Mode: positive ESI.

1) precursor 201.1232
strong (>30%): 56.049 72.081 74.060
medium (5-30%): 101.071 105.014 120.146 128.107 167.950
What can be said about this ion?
Composition C9H17N2O3+; not identified further. Likely class: Carboxylic acids and derivatives. Elutes at 9.9 min. CE 50.
Peak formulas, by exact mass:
- 56.049: C3H6N+ loss of C6H11NO3
- 72.081: C4H10N+ loss of C5H7NO3
- 74.060: C3H8NO+ loss of C6H9NO2
- 101.071: C4H9N2O+ loss of C5H8O2
- 128.107: C7H14NO+ loss of C2H3NO2

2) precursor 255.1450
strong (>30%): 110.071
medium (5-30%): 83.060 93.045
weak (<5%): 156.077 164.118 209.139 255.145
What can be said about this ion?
Formula C11H18N4O3, ion [M+H]+. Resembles histidyl-dl-valine (CC(C)C(NC(=O)C(N)Cc1cnc[nH]1)C(=O)O) but not peak for peak; possibly an isomer. Elutes at 9.9 min. CE 50.
Peak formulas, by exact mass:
- 83.060: C4H7N2+ loss of C7H12N2O3
- 93.045: C5H5N2+ loss of C6H14N2O3
- 110.071: C5H8N3+ loss of C6H11NO3
- 156.077: C6H10N3O2+ loss of C5H9NO
- 164.118: C9H14N3+ loss of C2H5NO3
- 209.139: C10H17N4O+ loss of CH2O2
- 255.145: C11H19N4O3+ precursor

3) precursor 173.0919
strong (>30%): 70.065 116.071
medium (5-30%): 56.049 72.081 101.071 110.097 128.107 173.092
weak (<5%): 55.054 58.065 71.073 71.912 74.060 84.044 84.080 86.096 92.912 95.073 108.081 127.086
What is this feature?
[M+H]+ of C7H12N2O3: Glycyl-L-proline, NCC(=O)N1CCCC1C(=O)O, or an isomer much like it. Likely class: Carboxylic acids and derivatives. Elutes at 9.9 min. CE 50.
Structure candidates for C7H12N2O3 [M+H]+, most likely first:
- Glycyl-L-proline, NCC(=O)N1CCCC1C(=O)O 0.93
- not listed 0.07
Peak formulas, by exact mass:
- 56.049: C3H6N+ loss of C4H7NO3
- 58.065: C3H8N+ loss of C4H5NO3
- 70.065: C4H8N+ loss of C3H5NO3
- 72.081: C4H10N+ loss of C3H3NO3
- 74.060: C3H8NO+ loss of C4H5NO2
- 101.071: C4H9N2O+ loss of C3H4O2
- 116.071: C5H10NO2+ loss of C2H3NO
- 173.092: C7H13N2O3+ precursor

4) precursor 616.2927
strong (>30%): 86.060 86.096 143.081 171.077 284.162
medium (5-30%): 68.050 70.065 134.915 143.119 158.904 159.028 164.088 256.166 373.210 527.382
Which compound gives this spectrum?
Ion C25H42N7O11+, likely [M+H]+ of C25H41N7O11; structure open. Likely class: Carboxylic acids and derivatives. Elutes at 9.9 min. CE 50.
Peak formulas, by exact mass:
- 68.050: C4H6N+
- 70.065: C4H8N+
- 86.060: C4H8NO+
- 86.096: C5H12N+
- 143.081: C6H11N2O2+
- 143.119: C7H15N2O+
- 159.028: C6H7O5+
- 171.077: C7H11N2O3+
- 256.166: C12H22N3O3+
- 284.162: C14H18N7+
- 373.210: C19H27N5O3+•

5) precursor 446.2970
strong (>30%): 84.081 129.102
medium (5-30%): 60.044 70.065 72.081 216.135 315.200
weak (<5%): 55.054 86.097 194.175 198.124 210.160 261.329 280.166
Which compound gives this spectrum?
Ion C20H40N5O6+, likely [M+H]+ of C20H39N5O6; structure open. Elutes at 9.9 min. CE 50.
Peak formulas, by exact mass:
- 60.044: C2H6NO+
- 70.065: C4H8N+
- 72.081: C4H10N+
- 84.081: C5H10N+
- 86.097: C5H12N+
- 129.102: C6H13N2O+
- 210.160: C11H20N3O+
- 216.135: C9H18N3O3+

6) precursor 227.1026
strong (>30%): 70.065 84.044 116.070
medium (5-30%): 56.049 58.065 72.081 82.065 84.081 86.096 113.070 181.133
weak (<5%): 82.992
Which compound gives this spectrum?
C10H14N2O4, [M+H]+: PyroGlu-Pro or an isomer (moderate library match). O=C1CCC(C(=O)N2CCCC2C(=O)O)N1. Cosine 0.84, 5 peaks. Elutes at 9.9 min. CE 50.
Peak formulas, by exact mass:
- 56.049: C3H6N+ loss of C7H9NO4
- 70.065: C4H8N+ loss of C6H7NO4
- 84.044: C4H6NO+ loss of C6H9NO3
- 84.081: C5H10N+ loss of C5H5NO4
- 116.070: C5H10NO2+ loss of C5H5NO2

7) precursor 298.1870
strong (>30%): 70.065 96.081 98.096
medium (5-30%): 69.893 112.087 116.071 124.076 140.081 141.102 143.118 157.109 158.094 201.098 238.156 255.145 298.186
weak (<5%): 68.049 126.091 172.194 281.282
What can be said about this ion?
Composition C13H24N5O3+; not identified further. Likely class: Carboxylic acids and derivatives. Elutes at 10.0 min. CE 50.
Peak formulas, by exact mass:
- 68.049: C4H6N+
- 70.065: C4H8N+
- 96.081: C6H10N+
- 98.096: C6H12N+
- 112.087: C5H10N3+ loss of C8H14N2O3
- 116.071: C5H10NO2+ loss of C8H14N4O
- 124.076: C7H10NO+ loss of C6H14N4O2
- 126.091: C7H12NO+ loss of C6H12N4O2
- 140.081: C6H10N3O+ loss of C7H14N2O2
- 141.102: C7H13N2O+ loss of C6H11N3O2
- 143.118: C7H15N2O+ loss of C6H9N3O2
- 157.109: C6H13N4O+ loss of C7H11NO2
- 201.098: C7H13N4O3+ loss of C6H11N
- 255.145: C11H19N4O3+ loss of C2H5N
- 298.186: C13H24N5O3+ precursor

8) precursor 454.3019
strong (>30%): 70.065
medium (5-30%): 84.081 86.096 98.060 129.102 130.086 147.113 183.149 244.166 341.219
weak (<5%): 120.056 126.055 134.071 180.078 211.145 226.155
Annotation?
Ion C22H40N5O5+, likely [M+H]+ of C22H39N5O5; structure open. Likely class: Polypeptides. Elutes at 10.0 min. CE 50.
Structure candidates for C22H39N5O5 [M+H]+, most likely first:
- CCC(C)C(N)C(=O)N1CCCC1C(=O)N1CCCC1C(=O)NC(CCCCN)C(=O)O (in silico) 0.20
- not listed 0.80
Peak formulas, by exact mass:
- 70.065: C4H8N+
- 84.081: C5H10N+
- 86.096: C5H12N+
- 98.060: C5H8NO+
- 129.102: C6H13N2O+
- 130.086: C6H12NO2+
- 147.113: C6H15N2O2+
- 183.149: C10H19N2O+
- 226.155: C11H20N3O2+
- 244.166: C11H22N3O3+
- 341.219: C16H29N4O4+ loss of C6H11NO

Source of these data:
MS platform: Thermo Orbitrap Exploris 240
Run type: pooled QC
Run details: material: Bacterial cells
Data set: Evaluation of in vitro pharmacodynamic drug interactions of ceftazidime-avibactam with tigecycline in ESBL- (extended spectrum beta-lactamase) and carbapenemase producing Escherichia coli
